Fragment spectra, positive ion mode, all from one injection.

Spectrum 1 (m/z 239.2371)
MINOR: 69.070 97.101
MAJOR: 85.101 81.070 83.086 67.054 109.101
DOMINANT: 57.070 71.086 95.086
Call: Ion formula C16H31O+; adduct and structure open. Confidence 1.00. tR 0.0 min.
Peaks: m/z 57.070 C4H9+ (C12H22O lost); m/z 67.054 C5H7+ (C11H24O lost); m/z 69.070 C5H9+ (C11H22O lost); m/z 71.086 C5H11+ (C11H20O lost); m/z 81.070 C6H9+ (C10H22O lost); m/z 83.086 C6H11+ (C10H20O lost); m/z 85.101 C6H13+ (C10H18O lost); m/z 95.086 C7H11+ (C9H20O lost); m/z 97.101 C7H13+ (C9H18O lost); m/z 109.101 C8H13+ (C8H18O lost)

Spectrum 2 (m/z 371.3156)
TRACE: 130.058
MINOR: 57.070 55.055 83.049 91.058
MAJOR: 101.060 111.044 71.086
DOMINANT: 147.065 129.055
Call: [M+H]+, C22H42O4, CCCCC(CC)COC(=O)CCCCC(=O)OCC(CC)CCCC, Di(2-ethylhexyl) adipate [level 2] Regioisomers cannot be ruled out by MS2. Belongs to Lipids and lipid-like molecules > Fatty Acyls. tR 0.1 min.
Peaks: m/z 55.055 C4H7+; m/z 57.070 C4H9+ from *CCCC; m/z 71.086 C5H11+; m/z 83.049 C5H7O+; m/z 101.060 C5H9O2+; m/z 111.044 C6H7O2+; m/z 129.055 C6H9O3+; m/z 147.065 C6H11O4+

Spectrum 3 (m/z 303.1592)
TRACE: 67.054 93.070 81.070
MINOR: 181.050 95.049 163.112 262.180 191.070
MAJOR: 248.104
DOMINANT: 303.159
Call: Ion formula C18H23O4+; adduct and structure open. Confidence 0.97. tR 0.1 min.
Peaks: m/z 67.054 C5H7+; m/z 81.070 C6H9+; m/z 93.070 C7H9+; m/z 95.049 C6H7O+; m/z 163.112 C11H15O+ (C7H8O3 lost); m/z 181.050 C9H9O4+ (C9H14 lost); m/z 191.070 C11H11O3+ (C7H12O lost); m/z 248.104 C14H16O4+•; m/z 303.159 precursor

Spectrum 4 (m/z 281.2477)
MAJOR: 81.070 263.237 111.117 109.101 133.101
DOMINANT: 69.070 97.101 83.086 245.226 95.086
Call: Ion formula C18H33O2+; adduct and structure open. Confidence 1.00. tR 0.2 min.
Peaks: m/z 69.070 C5H9+; m/z 81.070 C6H9+; m/z 83.086 C6H11+ (C12H22O2 lost); m/z 95.086 C7H11+ (C11H22O2 lost); m/z 97.101 C7H13+ (C11H20O2 lost); m/z 109.101 C8H13+ (C10H20O2 lost); m/z 111.117 C8H15+ (C10H18O2 lost); m/z 133.101 C10H13+ (C8H20O2 lost); m/z 245.226 C18H29+ (2 H2O lost); m/z 263.237 C18H31O+ (H2O lost)

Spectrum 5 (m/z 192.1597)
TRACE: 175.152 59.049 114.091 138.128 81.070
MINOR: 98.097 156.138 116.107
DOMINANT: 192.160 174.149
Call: Triisopropanolamine, C9H21NO3, [M+H]+, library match (level 2). SMILES CC(O)CN(CC(C)O)CC(C)O. tR 0.3 min.
Peaks: m/z 59.049 C3H7O+ (C6H15NO2 lost); m/z 81.070 C6H9+ (C3H13NO3 lost); m/z 98.097 C6H12N+ (C3H10O3 lost); m/z 114.091 C6H12NO+ (C3H10O2 lost); m/z 116.107 C6H14NO+ (C3H8O2 lost); m/z 138.128 C9H16N+ (3 H2O lost); m/z 156.138 C9H18NO+ (2 H2O lost); m/z 174.149 C9H20NO2+ (H2O lost); m/z 192.160 precursor

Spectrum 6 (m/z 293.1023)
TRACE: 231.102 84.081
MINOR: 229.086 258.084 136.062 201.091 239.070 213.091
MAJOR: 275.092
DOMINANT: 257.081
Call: Tentative: Altenuene (C15H16O6, [M+H]+), COc1cc(O)c2c(c1)C1=CC(O)C(O)CC1(C)OC2=O, or a close isomer. (Organoheterocyclic compounds > Benzopyrans). tR 0.3 min.
Peaks: m/z 201.091 C13H13O2+ (C2H4O4 lost); m/z 213.091 C14H13O2+ (CH4O4 lost); m/z 229.086 C14H13O3+ (CH2O2 + H2O lost); m/z 231.102 C14H15O3+ (CH2O3 lost); m/z 239.070 C15H11O3+ (3 H2O lost); m/z 257.081 C15H13O4+ (2 H2O lost); m/z 275.092 C15H15O5+ (H2O lost)

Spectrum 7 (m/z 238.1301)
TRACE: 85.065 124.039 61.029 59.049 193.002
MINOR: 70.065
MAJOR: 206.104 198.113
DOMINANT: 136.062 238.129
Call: Likely formula C10H15N5O2 ([M+H]+, ion C10H16N5O2+). Confidence 0.92. tR 0.4 min.
Peaks: m/z 70.065 C4H8N+ (C6H8N4O2 lost); m/z 85.065 C5H9O+ (C5H7N5O lost); m/z 124.039 C6H6NO2+ (C4H10N4 lost); m/z 136.062 C5H6N5+ (C5H10O2 lost); m/z 206.104 C9H12N5O+ (CH4O lost); m/z 238.129 precursor

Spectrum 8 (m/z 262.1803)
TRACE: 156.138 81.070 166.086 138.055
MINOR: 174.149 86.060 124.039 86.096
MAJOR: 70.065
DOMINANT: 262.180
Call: Ion formula C16H24NO2+; adduct and structure open. Confidence 0.96. tR 0.4 min.
Peaks: m/z 70.065 C4H8N+ (C12H16O2 lost); m/z 81.070 C6H9+ (C10H15NO2 lost); m/z 86.060 C4H8NO+ (C12H16O lost); m/z 86.096 C5H12N+ (C11H12O2 lost); m/z 124.039 C6H6NO2+ (C10H18 lost); m/z 138.055 C7H8NO2+ (C9H16 lost); m/z 156.138 C9H18NO+ (C7H6O lost); m/z 166.086 C9H12NO2+ (C7H12 lost); m/z 174.149 C9H20NO2+ (C7H4 lost); m/z 262.180 precursor

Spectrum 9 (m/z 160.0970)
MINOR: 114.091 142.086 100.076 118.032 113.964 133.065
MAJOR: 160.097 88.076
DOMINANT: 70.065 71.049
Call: Likely formula C7H13NO3 ([M+H]+, ion C7H14NO3+). Confidence 0.82. tR 0.5 min.
Peaks: m/z 70.065 C4H8N+ (C3H6O3 lost); m/z 71.049 C4H7O+ (C3H7NO2 lost); m/z 88.076 C4H10NO+ (C3H4O2 lost); m/z 100.076 C5H10NO+ (C2H4O2 lost); m/z 114.091 C6H12NO+ (CH2O2 lost); m/z 142.086 C7H12NO2+ (H2O lost); m/z 160.097 precursor

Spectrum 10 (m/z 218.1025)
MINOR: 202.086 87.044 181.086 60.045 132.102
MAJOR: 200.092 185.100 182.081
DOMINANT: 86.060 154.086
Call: Likely formula C9H15NO5 ([M+H]+, ion C9H16NO5+). Confidence 0.98. tR 0.6 min.
Peaks: m/z 60.045 C2H6NO+ (C7H10O4 lost); m/z 86.060 C4H8NO+ (C5H8O4 lost); m/z 87.044 C4H7O2+ (C5H9NO3 lost); m/z 132.102 C6H14NO2+ (C3H2O3 lost); m/z 154.086 C8H12NO2+ (CH2O2 + H2O lost); m/z 182.081 C9H12NO3+ (2 H2O lost); m/z 200.092 C9H14NO4+ (H2O lost)

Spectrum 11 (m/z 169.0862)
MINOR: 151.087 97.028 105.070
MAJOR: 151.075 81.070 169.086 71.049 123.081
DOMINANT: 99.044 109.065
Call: Ion formula C9H13O3+; adduct and structure open. Confidence 1.00. tR 0.6 min.
Peaks: m/z 71.049 C4H7O+ (C5H6O2 lost); m/z 81.070 C6H9+ (C3H4O3 lost); m/z 97.028 C5H5O2+ (C4H8O lost); m/z 99.044 C5H7O2+ (C4H6O lost); m/z 105.070 C8H9+ (CH2O2 + H2O lost); m/z 109.065 C7H9O+ (C2H4O2 lost); m/z 123.081 C8H11O+ (CH2O2 lost); m/z 151.075 C9H11O2+ (H2O lost); m/z 169.086 precursor

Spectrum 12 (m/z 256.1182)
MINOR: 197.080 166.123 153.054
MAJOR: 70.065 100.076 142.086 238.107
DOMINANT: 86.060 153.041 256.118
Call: Ion formula C12H18NO5+; adduct and structure open. Confidence 0.98. tR 0.6 min.
Peaks: m/z 70.065 C4H8N+ (C8H10O5 lost); m/z 86.060 C4H8NO+ (C8H10O4 lost); m/z 100.076 C5H10NO+ (C7H8O4 lost); m/z 142.086 C7H12NO2+ (C5H6O3 lost); m/z 153.054 C8H9O3+ (C4H9NO2 lost); m/z 166.123 C10H16NO+ (C2H2O4 lost); m/z 197.080 C10H13O4+ (C2H5NO lost); m/z 238.107 C12H16NO4+ (H2O lost); m/z 256.118 precursor

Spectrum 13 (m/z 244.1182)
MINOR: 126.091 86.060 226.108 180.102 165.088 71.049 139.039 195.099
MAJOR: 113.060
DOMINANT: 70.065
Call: Likely formula C11H17NO5 ([M+H]+, ion C11H18NO5+). Confidence 0.85. tR 0.6 min.
Peaks: m/z 70.065 C4H8N+ (C7H10O5 lost); m/z 71.049 C4H7O+ (C7H11NO4 lost); m/z 86.060 C4H8NO+ (C7H10O4 lost); m/z 113.060 C6H9O2+ (C5H9NO3 lost); m/z 126.091 C7H12NO+ (C4H6O4 lost); m/z 139.039 C7H7O3+ (C4H11NO2 lost); m/z 180.102 C10H14NO2+ (CH2O2 + H2O lost); m/z 226.108 C11H16NO4+ (H2O lost)

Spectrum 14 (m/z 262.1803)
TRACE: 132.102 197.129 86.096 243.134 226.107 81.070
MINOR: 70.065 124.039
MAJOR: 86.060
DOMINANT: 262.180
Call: Ion formula C16H24NO2+; adduct and structure open. Confidence 0.96. tR 0.6 min.
Peaks: m/z 70.065 C4H8N+ (C12H16O2 lost); m/z 81.070 C6H9+ (C10H15NO2 lost); m/z 86.060 C4H8NO+ (C12H16O lost); m/z 86.096 C5H12N+ (C11H12O2 lost); m/z 124.039 C6H6NO2+ (C10H18 lost); m/z 132.102 C6H14NO2+ (C10H10 lost); m/z 262.180 precursor

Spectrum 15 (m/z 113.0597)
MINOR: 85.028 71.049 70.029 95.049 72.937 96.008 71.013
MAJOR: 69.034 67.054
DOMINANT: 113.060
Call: Ion formula C6H9O2+; adduct and structure open. Confidence 1.00. tR 0.7 min.
Peaks: m/z 67.054 C5H7+ (CH2O2 lost); m/z 69.034 C4H5O+ (C2H4O lost); m/z 71.013 C3H3O2+ (C3H6 lost); m/z 71.049 C4H7O+ (C2H2O lost); m/z 85.028 C4H5O2+ (C2H4 lost); m/z 95.049 C6H7O+ (H2O lost); m/z 113.060 precursor
Chance of each structure for C6H10O3 [M+H-H2O]+: (Hydroxyethyl)methacrylate, C=C(C)C(=O)OCCO 14%; other 86%

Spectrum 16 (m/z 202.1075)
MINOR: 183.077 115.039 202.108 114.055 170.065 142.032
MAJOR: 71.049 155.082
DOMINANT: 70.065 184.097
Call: Ion formula C9H16NO4+; adduct and structure open. Confidence 1.00. tR 0.7 min.
Peaks: m/z 70.065 C4H8N+ (C5H8O4 lost); m/z 71.049 C4H7O+ (C5H9NO3 lost); m/z 114.055 C5H8NO2+ (C4H8O2 lost); m/z 115.039 C5H7O3+ (C4H9NO lost); m/z 184.097 C9H14NO3+ (H2O lost); m/z 202.108 precursor

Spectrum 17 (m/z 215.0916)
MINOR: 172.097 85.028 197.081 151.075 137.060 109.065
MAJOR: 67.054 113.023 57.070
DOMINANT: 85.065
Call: Likely formula C10H14O5 ([M+H]+, ion C10H15O5+). Confidence 0.82. tR 0.8 min.
Peaks: m/z 57.070 C4H9+ (C6H6O5 lost); m/z 67.054 C5H7+ (C5H8O5 lost); m/z 85.028 C4H5O2+ (C6H10O3 lost); m/z 85.065 C5H9O+ (C5H6O4 lost); m/z 109.065 C7H9O+ (C3H6O4 lost); m/z 113.023 C5H5O3+ (C5H10O2 lost); m/z 137.060 C8H9O2+ (C2H6O3 lost); m/z 151.075 C9H11O2+ (CH2O2 + H2O lost); m/z 197.081 C10H13O4+ (H2O lost)
Chance of each structure for C10H14O5 [M+H]+: Decarestrictine B, CC1CC2OC2C(O)CC(=O)CC(=O)O1 20%; other 80%

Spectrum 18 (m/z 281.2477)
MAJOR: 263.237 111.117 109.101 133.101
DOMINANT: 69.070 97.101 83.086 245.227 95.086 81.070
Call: Lipid FA 18:2 (C18H32O2, [M+H]+), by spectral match. Double-bond position and branching are not determined. tR 0.8 min.
Peaks: m/z 69.070 C5H9+; m/z 81.070 C6H9+; m/z 83.086 C6H11+ (C12H22O2 lost); m/z 95.086 C7H11+ (C11H22O2 lost); m/z 97.101 C7H13+ (C11H20O2 lost); m/z 109.101 C8H13+ (C10H20O2 lost); m/z 111.117 C8H15+ (C10H18O2 lost); m/z 133.101 C10H13+ (C8H20O2 lost); m/z 245.227 C18H29+ (2 H2O lost); m/z 263.237 C18H31O+ (H2O lost)

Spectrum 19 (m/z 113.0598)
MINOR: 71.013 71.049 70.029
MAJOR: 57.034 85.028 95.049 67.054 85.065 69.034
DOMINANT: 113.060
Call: Ion formula C6H9O2+; adduct and structure open. Confidence 0.99. tR 0.8 min.
Peaks: m/z 57.034 C3H5O+ (C3H4O lost); m/z 67.054 C5H7+ (CH2O2 lost); m/z 69.034 C4H5O+ (C2H4O lost); m/z 71.013 C3H3O2+ (C3H6 lost); m/z 71.049 C4H7O+ (C2H2O lost); m/z 85.028 C4H5O2+ (C2H4 lost); m/z 85.065 C5H9O+ (CO lost); m/z 95.049 C6H7O+ (H2O lost); m/z 113.060 precursor

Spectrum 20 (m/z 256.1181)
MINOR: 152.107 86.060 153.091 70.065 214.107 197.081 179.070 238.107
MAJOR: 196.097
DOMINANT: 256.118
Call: Ion formula C12H18NO5+; adduct and structure open. Confidence 0.99. tR 0.9 min.
Peaks: m/z 70.065 C4H8N+ (C8H10O5 lost); m/z 86.060 C4H8NO+ (C8H10O4 lost); m/z 152.107 C9H14NO+ (C3H4O4 lost); m/z 153.091 C9H13O2+ (C3H5NO3 lost); m/z 179.070 C10H11O3+ (C2H7NO2 lost); m/z 196.097 C10H14NO3+ (C2H4O2 lost); m/z 197.081 C10H13O4+ (C2H5NO lost); m/z 214.107 C10H16NO4+ (C2H2O lost); m/z 238.107 C12H16NO4+ (H2O lost); m/z 256.118 precursor

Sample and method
Study organism: Alternaria
Mass spectrometer: Q Exactive
Method: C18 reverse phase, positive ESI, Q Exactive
Time: 3 weeks
Extract: ethyl acetate
Material: fungal culture extract
Title: Chemical and Genetic Fungal Diversity
